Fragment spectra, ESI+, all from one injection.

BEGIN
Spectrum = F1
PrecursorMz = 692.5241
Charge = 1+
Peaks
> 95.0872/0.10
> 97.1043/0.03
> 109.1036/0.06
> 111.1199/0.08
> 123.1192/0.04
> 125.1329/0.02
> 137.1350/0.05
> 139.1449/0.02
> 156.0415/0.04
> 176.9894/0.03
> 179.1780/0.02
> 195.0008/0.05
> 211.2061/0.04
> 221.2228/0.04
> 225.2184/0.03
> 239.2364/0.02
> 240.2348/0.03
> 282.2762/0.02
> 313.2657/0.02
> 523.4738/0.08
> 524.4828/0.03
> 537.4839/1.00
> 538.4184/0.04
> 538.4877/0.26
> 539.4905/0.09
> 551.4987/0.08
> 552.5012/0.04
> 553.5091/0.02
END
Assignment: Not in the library, but it fragments like PC 30:0 offset by -14.0157 = -CH2. 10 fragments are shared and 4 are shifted. Formula C37H74NO8P, [M+H]+. The formula is firmer than the structure. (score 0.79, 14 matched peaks). tR 8.6 min.

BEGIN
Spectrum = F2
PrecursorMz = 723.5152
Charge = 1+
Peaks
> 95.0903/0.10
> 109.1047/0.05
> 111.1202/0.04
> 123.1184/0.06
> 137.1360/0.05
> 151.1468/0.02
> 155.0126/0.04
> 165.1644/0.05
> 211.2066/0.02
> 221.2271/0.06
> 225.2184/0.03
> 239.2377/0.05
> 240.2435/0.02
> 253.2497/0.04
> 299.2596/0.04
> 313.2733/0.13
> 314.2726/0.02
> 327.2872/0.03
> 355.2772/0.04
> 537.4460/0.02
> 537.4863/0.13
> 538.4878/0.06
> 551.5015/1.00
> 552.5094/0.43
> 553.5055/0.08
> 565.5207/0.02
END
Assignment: Ion formula probably C38H76O10P+. tR 8.4 min.

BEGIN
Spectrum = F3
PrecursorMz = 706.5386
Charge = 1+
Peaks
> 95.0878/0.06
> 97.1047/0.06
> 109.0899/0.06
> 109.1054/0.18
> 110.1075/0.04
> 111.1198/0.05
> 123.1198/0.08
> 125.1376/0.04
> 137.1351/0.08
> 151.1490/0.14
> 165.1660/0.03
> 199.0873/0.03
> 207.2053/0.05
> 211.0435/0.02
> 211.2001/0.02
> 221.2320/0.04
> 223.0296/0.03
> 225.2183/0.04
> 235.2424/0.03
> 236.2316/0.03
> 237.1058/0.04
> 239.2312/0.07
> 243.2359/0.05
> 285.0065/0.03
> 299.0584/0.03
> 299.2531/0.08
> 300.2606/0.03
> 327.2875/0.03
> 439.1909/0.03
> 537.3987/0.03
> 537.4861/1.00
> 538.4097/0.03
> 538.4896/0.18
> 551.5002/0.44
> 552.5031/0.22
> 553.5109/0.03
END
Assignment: The ion is C38H77NO8P+. Confidence 0.98. tR 8.0 min.

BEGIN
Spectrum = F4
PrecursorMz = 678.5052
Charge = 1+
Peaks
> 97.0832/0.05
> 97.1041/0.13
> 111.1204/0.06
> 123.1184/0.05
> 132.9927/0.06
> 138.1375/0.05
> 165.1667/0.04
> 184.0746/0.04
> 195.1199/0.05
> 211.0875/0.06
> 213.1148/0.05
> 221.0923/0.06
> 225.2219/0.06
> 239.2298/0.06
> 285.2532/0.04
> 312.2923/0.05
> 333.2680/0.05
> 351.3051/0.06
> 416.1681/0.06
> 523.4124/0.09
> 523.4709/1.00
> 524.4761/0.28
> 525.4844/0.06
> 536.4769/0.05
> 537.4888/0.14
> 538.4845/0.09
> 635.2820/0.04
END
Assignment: The ion is C36H73NO8P+. Confidence 0.93. tR 7.6 min.

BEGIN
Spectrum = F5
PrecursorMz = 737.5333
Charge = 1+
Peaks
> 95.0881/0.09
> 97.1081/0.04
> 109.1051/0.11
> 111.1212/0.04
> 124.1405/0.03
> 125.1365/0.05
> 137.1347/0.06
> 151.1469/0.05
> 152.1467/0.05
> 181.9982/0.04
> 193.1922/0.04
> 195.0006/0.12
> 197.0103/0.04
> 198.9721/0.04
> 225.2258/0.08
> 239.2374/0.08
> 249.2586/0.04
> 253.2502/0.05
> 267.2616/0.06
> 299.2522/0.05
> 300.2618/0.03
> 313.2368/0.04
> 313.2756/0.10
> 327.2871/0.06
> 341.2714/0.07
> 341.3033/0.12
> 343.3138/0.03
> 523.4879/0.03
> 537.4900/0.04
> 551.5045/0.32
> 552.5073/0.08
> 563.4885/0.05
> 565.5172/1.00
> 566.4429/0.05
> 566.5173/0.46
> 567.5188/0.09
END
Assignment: Likely formula C39H77O10P ([M+H]+, ion C39H78O10P+). Confidence 0.94. tR 9.0 min.

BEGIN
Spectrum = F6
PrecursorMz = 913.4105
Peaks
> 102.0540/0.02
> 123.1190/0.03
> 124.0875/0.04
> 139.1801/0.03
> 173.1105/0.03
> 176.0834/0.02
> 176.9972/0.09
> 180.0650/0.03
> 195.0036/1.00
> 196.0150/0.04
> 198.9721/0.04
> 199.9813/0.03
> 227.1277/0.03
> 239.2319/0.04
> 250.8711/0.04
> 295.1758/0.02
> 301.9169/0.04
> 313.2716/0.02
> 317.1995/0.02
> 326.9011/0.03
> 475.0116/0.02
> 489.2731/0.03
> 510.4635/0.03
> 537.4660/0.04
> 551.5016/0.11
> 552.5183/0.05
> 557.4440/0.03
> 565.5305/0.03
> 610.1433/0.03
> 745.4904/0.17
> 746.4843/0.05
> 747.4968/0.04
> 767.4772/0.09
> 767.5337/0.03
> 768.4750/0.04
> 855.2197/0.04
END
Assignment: Not annotated. tR 9.4 min.

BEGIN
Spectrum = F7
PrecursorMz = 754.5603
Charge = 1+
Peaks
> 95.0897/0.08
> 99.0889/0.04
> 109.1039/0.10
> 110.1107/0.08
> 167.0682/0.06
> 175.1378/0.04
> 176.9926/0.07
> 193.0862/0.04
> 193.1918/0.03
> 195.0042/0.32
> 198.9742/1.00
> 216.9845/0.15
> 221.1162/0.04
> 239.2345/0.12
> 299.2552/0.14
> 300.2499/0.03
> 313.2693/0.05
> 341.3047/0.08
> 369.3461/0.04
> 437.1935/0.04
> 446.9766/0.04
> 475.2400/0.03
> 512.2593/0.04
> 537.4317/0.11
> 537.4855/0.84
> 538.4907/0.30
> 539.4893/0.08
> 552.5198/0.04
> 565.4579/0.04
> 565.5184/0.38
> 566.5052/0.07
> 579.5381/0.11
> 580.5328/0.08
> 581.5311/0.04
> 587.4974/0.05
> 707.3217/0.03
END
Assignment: Level 3: PG 33:0 | C39H77O10P | [M+NH4]+. Only the total of carbons and double bonds is known. tR 9.8 min.

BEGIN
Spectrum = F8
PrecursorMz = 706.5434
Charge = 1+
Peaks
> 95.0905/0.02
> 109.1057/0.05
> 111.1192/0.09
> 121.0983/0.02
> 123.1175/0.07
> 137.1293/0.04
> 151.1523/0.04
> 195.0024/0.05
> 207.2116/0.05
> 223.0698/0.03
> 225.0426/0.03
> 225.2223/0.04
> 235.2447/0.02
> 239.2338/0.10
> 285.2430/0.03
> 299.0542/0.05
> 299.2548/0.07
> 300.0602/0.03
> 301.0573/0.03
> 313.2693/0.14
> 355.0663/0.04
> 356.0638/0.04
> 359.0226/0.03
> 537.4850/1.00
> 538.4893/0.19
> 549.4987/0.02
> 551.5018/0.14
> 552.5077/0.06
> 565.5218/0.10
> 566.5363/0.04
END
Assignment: The ion is C38H77NO8P+. Confidence 0.98. tR 8.6 min.

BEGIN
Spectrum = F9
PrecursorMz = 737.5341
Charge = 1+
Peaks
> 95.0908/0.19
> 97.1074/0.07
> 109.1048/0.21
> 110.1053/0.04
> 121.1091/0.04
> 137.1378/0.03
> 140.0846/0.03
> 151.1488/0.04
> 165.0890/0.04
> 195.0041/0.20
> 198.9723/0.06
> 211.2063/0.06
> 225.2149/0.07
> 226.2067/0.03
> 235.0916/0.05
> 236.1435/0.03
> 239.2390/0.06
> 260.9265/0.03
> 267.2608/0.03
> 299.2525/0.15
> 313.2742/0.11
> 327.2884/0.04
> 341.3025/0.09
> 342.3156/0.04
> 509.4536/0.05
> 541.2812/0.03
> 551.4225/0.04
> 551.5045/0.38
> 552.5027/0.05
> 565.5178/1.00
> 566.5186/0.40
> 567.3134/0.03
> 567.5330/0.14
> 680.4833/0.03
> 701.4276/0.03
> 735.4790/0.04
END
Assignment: Ion formula probably C39H78O10P+. tR 9.6 min.

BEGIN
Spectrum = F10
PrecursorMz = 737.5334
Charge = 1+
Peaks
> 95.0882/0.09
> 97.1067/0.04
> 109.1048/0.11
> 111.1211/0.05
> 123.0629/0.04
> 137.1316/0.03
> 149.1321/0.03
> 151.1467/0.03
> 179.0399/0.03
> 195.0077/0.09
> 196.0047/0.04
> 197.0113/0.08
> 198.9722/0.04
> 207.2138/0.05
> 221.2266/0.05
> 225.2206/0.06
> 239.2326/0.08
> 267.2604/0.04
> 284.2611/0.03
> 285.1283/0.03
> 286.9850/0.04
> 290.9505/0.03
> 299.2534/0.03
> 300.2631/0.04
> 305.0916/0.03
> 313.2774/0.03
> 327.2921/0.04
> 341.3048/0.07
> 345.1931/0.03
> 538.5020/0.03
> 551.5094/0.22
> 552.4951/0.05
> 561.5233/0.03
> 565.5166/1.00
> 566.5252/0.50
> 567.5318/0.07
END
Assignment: Likely formula C39H77O10P ([M+H]+, ion C39H78O10P+). Confidence 0.95. tR 8.3 min.

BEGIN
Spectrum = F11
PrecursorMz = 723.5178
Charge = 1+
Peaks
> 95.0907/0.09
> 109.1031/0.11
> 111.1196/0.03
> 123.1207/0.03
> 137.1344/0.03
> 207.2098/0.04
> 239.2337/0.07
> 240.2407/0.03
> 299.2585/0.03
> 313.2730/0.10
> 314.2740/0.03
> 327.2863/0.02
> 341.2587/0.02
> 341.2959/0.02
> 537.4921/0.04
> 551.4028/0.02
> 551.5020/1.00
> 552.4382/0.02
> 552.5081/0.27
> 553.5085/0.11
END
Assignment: Ion formula probably C38H76O10P+. tR 7.9 min.

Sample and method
Acquired on: maXis
Run type: blank
Study: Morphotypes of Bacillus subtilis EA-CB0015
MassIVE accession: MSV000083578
